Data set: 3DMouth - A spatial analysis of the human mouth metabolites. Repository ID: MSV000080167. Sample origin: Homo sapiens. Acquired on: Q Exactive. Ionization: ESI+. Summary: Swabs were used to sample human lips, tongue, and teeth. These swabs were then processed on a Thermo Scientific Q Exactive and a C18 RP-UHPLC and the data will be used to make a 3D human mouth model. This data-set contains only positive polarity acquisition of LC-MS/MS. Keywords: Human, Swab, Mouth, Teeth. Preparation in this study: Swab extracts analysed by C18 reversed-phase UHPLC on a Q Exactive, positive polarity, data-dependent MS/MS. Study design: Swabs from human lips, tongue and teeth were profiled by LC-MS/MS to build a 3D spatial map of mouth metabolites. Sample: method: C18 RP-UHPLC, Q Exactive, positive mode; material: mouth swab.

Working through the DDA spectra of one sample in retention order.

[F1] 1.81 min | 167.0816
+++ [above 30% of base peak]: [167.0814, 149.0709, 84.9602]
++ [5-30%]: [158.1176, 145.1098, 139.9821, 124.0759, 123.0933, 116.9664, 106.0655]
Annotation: Likely formula C8H10N2O2 ([M+H]+, ion C8H11N2O2+).
Annotated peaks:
  106.0655 C7H8N+ loss of CH3NO2
  123.0933 C7H11N2+ loss of CO2
  124.0759 C7H10NO+ loss of HNCO
  149.0709 C8H9N2O+ loss of H2O
  167.0814 precursor

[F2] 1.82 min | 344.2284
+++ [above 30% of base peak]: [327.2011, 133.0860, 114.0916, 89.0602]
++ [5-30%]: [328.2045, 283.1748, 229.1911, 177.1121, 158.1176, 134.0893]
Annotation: The ion is C14H34NO8+. Class: Organooxygen compounds.
Annotated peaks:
  89.0602 C4H9O2+
  133.0860 C6H13O3+
  158.1176 C8H16NO2+ loss of C6H18O6
  177.1121 C8H17O4+ loss of C6H17NO4
  283.1748 C12H27O7+ loss of C2H7NO
  327.2011 C14H31O8+ loss of NH3

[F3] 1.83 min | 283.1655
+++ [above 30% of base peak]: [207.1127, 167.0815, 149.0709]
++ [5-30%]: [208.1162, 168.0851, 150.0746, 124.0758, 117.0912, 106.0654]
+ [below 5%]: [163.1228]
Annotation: Likely formula C14H22N2O4 ([M+H]+, ion C14H23N2O4+). Class: Benzene and substituted derivatives.
Annotated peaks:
  106.0654 C7H8N+ loss of C7H15NO4
  117.0912 C6H13O2+ loss of C8H10N2O2
  124.0758 C7H10NO+ loss of C7H13NO3
  149.0709 C8H9N2O+ loss of C6H14O3
  163.1228 C10H15N2+ loss of C4H8O4
  167.0815 C8H11N2O2+ loss of C6H12O2
  207.1127 C11H15N2O2+ loss of C3H8O2
